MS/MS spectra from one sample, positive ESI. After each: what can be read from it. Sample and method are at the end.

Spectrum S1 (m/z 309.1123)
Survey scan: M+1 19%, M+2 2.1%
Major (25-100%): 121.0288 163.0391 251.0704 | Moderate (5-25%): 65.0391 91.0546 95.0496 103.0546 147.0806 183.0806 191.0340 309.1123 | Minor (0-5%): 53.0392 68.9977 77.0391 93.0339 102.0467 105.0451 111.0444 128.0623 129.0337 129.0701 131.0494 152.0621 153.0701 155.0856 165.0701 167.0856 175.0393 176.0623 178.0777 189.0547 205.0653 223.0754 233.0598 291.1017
Composition C19H17O4+; not identified further. Confidence 1.00. Retention time: 0.4 min. Energy setting: 57.
Assigned peaks: 309.1123 precursor; 251.0704 C16H11O3+ loss of C3H6O; 191.0340 C10H7O4+ loss of C9H10; 183.0806 C13H11O+ loss of C6H6O3; 163.0391 C9H7O3+ loss of C10H10O; 155.0856 C12H11+ loss of C7H6O4; 147.0806 C10H11O+ loss of C9H6O3; 121.0288 C7H5O2+ loss of C12H12O2; 103.0546 C8H7+; 95.0496 C6H7O+; 93.0339 C6H5O+; 91.0546 C7H7+; 65.0391 C5H5+

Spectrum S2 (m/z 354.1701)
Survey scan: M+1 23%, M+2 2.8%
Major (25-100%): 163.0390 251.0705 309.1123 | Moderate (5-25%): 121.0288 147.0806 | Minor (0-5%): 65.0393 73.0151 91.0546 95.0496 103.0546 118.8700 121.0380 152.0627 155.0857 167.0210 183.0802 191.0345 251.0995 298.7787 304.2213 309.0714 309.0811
Composition C21H24NO4+; not identified further. Class: Coumarins and derivatives. Confidence 0.98. Retention time: 0.4 min. Energy setting: 57.
Assigned peaks: 309.1123 C19H17O4+ loss of C2H7N; 251.0705 C16H11O3+ loss of C5H13NO; 163.0390 C9H7O3+ loss of C12H17NO; 147.0806 C10H11O+; 121.0288 C7H5O2+; 65.0393 C5H5+

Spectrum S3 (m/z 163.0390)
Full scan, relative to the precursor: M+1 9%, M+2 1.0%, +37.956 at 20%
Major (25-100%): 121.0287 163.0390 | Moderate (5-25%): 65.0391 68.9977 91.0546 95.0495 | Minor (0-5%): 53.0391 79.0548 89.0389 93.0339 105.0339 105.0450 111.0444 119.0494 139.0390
Composition C9H7O3+; not identified further. Class: Coumarins and derivatives. May be an in-source fragment. Confidence 1.00. Retention time: 0.4 min. Energy setting: 57.
Assigned peaks: 163.0390 precursor; 121.0287 C7H5O2+ loss of C2H2O; 119.0494 C8H7O+ loss of CO2; 105.0339 C7H5O+ loss of C2H2O2; 93.0339 C6H5O+ loss of C3H2O2; 91.0546 C7H7+ loss of C2O3; 79.0548 C6H7+ loss of C3O3; 68.9977 C3HO2+ loss of C6H6O; 65.0391 C5H5+ loss of C4H2O3

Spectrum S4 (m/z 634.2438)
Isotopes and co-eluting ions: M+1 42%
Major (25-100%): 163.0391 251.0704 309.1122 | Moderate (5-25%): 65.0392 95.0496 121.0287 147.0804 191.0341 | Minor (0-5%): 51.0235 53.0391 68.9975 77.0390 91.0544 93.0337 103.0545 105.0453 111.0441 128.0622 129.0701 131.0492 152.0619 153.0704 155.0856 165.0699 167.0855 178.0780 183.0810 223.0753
C38H36NO8+; most likely C19H16O4 as [2M+NH4]+. No structure assigned. This ion alone may not settle the call. Confidence 0.93. Retention time: 0.4 min. Energy setting: 57.
Assigned peaks: 309.1122 C19H17O4+; 251.0704 C16H11O3+; 191.0341 C10H7O4+; 163.0391 C9H7O3+; 147.0804 C10H11O+; 121.0287 C7H5O2+; 95.0496 C6H7O+; 65.0392 C5H5+

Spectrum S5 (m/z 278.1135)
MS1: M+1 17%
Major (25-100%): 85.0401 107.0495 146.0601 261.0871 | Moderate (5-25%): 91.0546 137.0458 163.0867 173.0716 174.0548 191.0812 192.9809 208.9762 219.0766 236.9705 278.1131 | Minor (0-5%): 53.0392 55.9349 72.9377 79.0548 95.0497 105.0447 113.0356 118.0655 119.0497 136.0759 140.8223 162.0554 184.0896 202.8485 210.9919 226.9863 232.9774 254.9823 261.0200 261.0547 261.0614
C13H16N3O4+; most likely C13H15N3O4 as [M+H]+. No structure assigned. Confidence 0.77. Retention time: 1.7 min. Energy setting: 57.
Assigned peaks: 278.1131 precursor; 261.0871 C13H13N2O4+ loss of NH3; 219.0766 C11H11N2O3+ loss of C2H5NO; 191.0812 C10H11N2O2+ loss of C3H5NO2; 174.0548 C10H8NO2+ loss of C3H8N2O2; 173.0716 C10H9N2O+ loss of C3H7NO3; 163.0867 C9H11N2O+ loss of C4H5NO3; 146.0601 C9H8NO+ loss of C4H8N2O3; 107.0495 C7H7O+ loss of C6H9N3O3; 95.0497 C6H7O+ loss of C7H9N3O3; 91.0546 C7H7+ loss of C6H9N3O4; 85.0401 C3H5N2O+ loss of C10H11NO3
Structure candidates for C13H15N3O4 [M+H]+, most likely first: NC(=O)CC1NC(=O)C(Cc2ccc(O)cc2)NC1=O (in silico) 0.15; something else 0.85

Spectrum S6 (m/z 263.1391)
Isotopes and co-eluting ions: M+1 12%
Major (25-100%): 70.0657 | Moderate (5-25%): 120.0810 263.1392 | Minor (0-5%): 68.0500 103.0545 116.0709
Composition C14H19N2O3+; not identified further. Confidence 1.00. Retention time: 2.3 min. Energy setting: 57.
Assigned peaks: 263.1392 precursor; 120.0810 C8H10N+ loss of C6H9NO3; 116.0709 C5H10NO2+ loss of C9H9NO; 70.0657 C4H8N+ loss of C10H11NO3

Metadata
Acquired on: Thermo Q Exactive HF hybrid Orbitrap
Sample: material: bacterial growth medium; run type: medium control; treatment: Warfarinsodium; dose: 20 µM; medium: Brain Heart Infusion; sample source: bacterial growth media
Dataset: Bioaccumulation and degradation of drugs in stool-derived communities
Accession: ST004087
